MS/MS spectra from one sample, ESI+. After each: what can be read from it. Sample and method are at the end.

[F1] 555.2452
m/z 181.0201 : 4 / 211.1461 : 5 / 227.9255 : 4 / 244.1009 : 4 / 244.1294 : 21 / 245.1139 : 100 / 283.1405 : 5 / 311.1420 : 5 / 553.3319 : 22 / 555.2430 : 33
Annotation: Fragment formulas: 244.1294 C10H18N3O4+, 211.1461 C16H19+. Ion C28H35N4O8+, likely [M+H]+ of C28H34N4O8; structure open. Estimated probability 0.94. Eluted at 2.4 min.
Candidates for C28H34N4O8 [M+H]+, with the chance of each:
NC(Cc1ccccc1)C(=O)NC(Cc1ccc(O)cc1)C(=O)N1CCCC1C(=O)NC(CCC(=O)O)C(=O)O (in silico), p=20%
NC(Cc1ccc(O)cc1)C(=O)NC(Cc1ccccc1)C(=O)N1CCCC1C(=O)NC(CCC(=O)O)C(=O)O (in silico), p=3%
other, p=77%

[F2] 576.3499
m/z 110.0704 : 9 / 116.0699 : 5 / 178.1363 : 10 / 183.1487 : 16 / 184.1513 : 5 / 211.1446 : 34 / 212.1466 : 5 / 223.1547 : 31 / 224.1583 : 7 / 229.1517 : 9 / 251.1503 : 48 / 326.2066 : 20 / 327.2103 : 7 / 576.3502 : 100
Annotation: Fragment formulas: 211.1446 C11H19N2O2+, 183.1487 C10H19N2O+, 110.0704 C5H8N3+. Ion C28H46N7O6+, likely [M+H]+ of C28H45N7O6; structure open. Class: Polypeptides. Estimated probability 0.99. Eluted at 2.7 min.
Candidates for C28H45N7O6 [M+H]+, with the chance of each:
CC(C)CC(NC(=O)C1CCCN1C(=O)C(CC(C)C)NC(=O)C(N)Cc1cnc[nH]1)C(=O)N1CCCC1C(=O)O, p=13%
CCC(C)C(NC(=O)C1CCCN1C(=O)C(NC(=O)C(N)Cc1cnc[nH]1)C(C)CC)C(=O)N1CCCC1C(=O)O (in silico), p=4%
CCC(C)C(NC(=O)C(N)Cc1cnc[nH]1)C(=O)N1CCCC1C(=O)NC(CC(C)C)C(=O)N1CCCC1C(=O)O (in silico), p=3%
other, p=80%

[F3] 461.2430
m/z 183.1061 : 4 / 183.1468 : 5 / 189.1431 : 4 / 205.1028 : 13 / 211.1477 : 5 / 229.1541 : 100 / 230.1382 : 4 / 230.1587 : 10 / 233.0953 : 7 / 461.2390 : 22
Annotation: Main product ions: 230.1382 C11H20NO4+, 229.1541 C11H21N2O3+, 211.1477 C16H19+, 183.1468 C10H19N2O+. Ion C20H37N4O6S+, likely [M+H]+ of C20H36N4O6S; structure open. Class: Carboxylic acids and derivatives. Estimated probability 0.92. Eluted at 2.6 min.
Candidates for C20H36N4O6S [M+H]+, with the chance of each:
CCC(C)C(NC(=O)C1CCCN1C(=O)C(CCSC)NC(=O)C(N)C(C)O)C(=O)O (in silico), p=13%
CSCCC(NC(=O)C(N)C(C)O)C(=O)N1CCCC1C(=O)NC(CC(C)C)C(=O)O (in silico), p=6%
other, p=81%

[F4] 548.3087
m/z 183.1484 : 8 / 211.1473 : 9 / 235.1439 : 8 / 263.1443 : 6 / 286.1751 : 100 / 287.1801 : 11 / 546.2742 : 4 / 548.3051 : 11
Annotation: Fragments: 286.1751 C13H24N3O4+, 211.1473 C16H19+, 183.1484 C10H19N2O+. Ion C27H42N5O7+, likely [M+H]+ of C27H41N5O7; structure open. Class: Polypeptides. Estimated probability 0.97. Eluted at 2.6 min.
Candidates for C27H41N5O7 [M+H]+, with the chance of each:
CC(C)CC(NC(=O)C1CCCN1C(=O)C(NC(=O)C(N)Cc1ccc(O)cc1)C(C)C)C(=O)NCC(=O)O (in silico), p=9%
CCC(C)C(NC(=O)C1CCCN1C(=O)C(NC(=O)C(N)Cc1ccc(O)cc1)C(C)C)C(=O)NCC(=O)O (in silico), p=4%
other, p=87%

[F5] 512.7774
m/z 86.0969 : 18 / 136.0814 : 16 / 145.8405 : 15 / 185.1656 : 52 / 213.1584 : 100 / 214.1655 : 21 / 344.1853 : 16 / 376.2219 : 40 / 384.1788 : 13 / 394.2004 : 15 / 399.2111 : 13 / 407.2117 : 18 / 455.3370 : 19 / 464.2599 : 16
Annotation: No confident match or formula. Eluted at 3.7 min.

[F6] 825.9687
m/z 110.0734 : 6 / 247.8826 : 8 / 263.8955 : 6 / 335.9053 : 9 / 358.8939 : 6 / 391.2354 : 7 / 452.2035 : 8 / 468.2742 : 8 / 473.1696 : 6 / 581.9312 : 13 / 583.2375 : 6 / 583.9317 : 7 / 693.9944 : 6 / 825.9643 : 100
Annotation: Unknown. Eluted at 4.0 min.

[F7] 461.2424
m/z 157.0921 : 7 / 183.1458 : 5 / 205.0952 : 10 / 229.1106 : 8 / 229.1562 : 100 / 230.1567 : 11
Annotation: Assigned ions: 229.1106 C9H17N4OS+, 205.0952 C11H13N2O2+. Ion C20H37N4O6S+, likely [M+H]+ of C20H36N4O6S; structure open. Class: Carboxylic acids and derivatives. Estimated probability 0.92. Eluted at 2.6 min.
Candidates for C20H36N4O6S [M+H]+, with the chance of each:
CCC(C)C(NC(=O)C1CCCN1C(=O)C(CCSC)NC(=O)C(N)C(C)O)C(=O)O (in silico), p=13%
CSCCC(NC(=O)C(N)C(C)O)C(=O)N1CCCC1C(=O)NC(CC(C)C)C(=O)O (in silico), p=6%
other, p=81%

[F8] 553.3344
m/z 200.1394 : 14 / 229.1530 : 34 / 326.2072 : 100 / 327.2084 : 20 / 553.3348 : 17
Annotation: Fragments: 229.1530 C11H21N2O3+, 200.1394 C9H18N3O2+. Ion C26H45N6O7+, likely [M+H]+ of C26H44N6O7; structure open. Class: Polypeptides. Estimated probability 0.94. Eluted at 2.9 min.
Candidates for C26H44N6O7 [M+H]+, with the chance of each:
CCC(C)C(NC(=O)C(N)CC(N)=O)C(=O)N1CCCC1C(=O)N1CCCC1C(=O)NC(CC(C)C)C(=O)O, p=30%
CCC(C)C(NC(=O)C1CCCN1C(=O)C1CCCN1C(=O)C(NC(=O)C(N)CC(N)=O)C(C)CC)C(=O)O (in silico), p=8%
other, p=62%

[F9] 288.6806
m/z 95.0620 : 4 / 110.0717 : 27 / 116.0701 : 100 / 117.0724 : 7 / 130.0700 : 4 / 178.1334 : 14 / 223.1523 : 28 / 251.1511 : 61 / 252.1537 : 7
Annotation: Unknown. Eluted at 2.7 min.

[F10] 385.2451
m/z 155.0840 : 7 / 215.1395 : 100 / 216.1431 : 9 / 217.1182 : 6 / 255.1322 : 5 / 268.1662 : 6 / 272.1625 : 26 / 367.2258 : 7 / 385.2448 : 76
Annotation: Fragments: 268.1662 C13H22N3O3+, 255.1322 C12H19N2O4+, 217.1182 C9H17N2O4+, 215.1395 C10H19N2O3+, 155.0840 C12H11+. Ion C18H33N4O5+, likely [M+H]+ of C18H32N4O5; structure open. Class: Polypeptides. Estimated probability 0.96. Eluted at 2.3 min.
Candidates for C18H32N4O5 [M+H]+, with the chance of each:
CCC(C)C(N)C(=O)NCC(=O)N1CCCC1C(=O)NC(C(=O)O)C(C)C (in silico), p=7%
CC(C)CC(N)C(=O)NCC(=O)N1CCCC1C(=O)NC(C(=O)O)C(C)C (in silico), p=7%
other, p=86%

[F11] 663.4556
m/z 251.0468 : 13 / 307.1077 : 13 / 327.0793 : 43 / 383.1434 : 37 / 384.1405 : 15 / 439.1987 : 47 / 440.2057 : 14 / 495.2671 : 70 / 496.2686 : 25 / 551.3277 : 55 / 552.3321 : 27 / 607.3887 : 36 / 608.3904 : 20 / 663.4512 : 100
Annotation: Fragments: 551.3277 C34H48O4P+, 495.2671 C30H40O4P+, 383.1434 C22H24O4P+. Tentative: Tris(2,4-di-tert-butylphenyl)phosphate (C42H63O4P, [M+H]+), c1(OP(=O)(Oc2ccc(C(C)(C)C)cc2C(C)(C)C)Oc2ccc(C(C)(C)C)cc2C(C)(C)C)ccc(C(C)(C)C)cc1C(C)(C)C, or a close isomer. Compound class: Organic acids and derivatives > Organic phosphoric acids and derivatives. Eluted at 9.2 min.

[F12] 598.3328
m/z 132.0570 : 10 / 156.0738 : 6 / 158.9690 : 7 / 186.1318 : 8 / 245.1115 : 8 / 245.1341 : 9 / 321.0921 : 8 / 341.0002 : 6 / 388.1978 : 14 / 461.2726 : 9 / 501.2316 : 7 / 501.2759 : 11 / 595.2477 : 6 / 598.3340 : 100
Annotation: Ion C28H45N7NaO6+, likely [M+Na]+ of C28H45N7O6; structure open. Class: Polypeptides. This ion alone may not settle the call. Estimated probability 0.91. Eluted at 2.8 min.

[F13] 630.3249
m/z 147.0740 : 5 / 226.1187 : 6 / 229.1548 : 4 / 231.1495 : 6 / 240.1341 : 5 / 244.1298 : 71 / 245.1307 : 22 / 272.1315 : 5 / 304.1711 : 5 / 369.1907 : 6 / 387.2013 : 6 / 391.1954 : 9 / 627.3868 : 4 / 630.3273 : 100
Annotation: Assigned ions: 240.1341 C11H18N3O3+, 231.1495 C14H19N2O+, 226.1187 C10H16N3O3+. Ion C30H44N7O8+, likely [M+H]+ of C30H43N7O8; structure open. Class: Polypeptides. Estimated probability 0.93. Eluted at 2.4 min.
Candidates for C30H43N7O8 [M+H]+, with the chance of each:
NCCCCC(NC(=O)C1CCC(=O)N1)C(=O)NC(Cc1ccccc1)C(=O)N1CCCC1C(=O)NC(CCC(N)=O)C(=O)O (in silico), p=22%
other, p=78%

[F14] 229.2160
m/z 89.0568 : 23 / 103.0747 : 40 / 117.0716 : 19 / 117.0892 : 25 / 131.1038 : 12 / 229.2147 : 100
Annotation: Peaks explained: 117.0892 C6H13O2+, 103.0747 C5H11O2+. Ion C14H29O2+, likely [M+H]+ of C14H28O2; structure open. Estimated probability 0.99. Eluted at 7.0 min.
Candidates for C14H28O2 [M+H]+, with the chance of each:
Ethyl dodecanoate, CCCCCCCCCCCC(=O)OCC, p=49%
Methyl tridecanoate, CCCCCCCCCCCCC(=O)OC, p=7%
other, p=44%

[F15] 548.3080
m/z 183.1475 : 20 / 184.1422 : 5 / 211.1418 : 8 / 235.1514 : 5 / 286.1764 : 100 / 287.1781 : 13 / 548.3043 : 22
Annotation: Peaks explained: 235.1514 C11H23O5+, 184.1422 C9H18N3O+, 183.1475 C10H19N2O+. Ion C27H42N5O7+, likely [M+H]+ of C27H41N5O7; structure open. Class: Polypeptides. Estimated probability 0.94. Eluted at 2.6 min.

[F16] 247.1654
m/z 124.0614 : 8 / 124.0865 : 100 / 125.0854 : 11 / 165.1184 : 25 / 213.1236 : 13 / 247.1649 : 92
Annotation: The ion is C12H19N6+. Estimated probability 0.92. Eluted at 8.5 min.

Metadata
Sample origin: Staphylococcus aureus
Acquired on: maXis
Study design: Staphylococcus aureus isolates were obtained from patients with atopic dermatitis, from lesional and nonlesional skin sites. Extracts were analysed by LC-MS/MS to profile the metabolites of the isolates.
Clinical group: atopic dermatitis
Extract: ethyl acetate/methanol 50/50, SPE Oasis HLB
Material: bacterial isolate extract
Project: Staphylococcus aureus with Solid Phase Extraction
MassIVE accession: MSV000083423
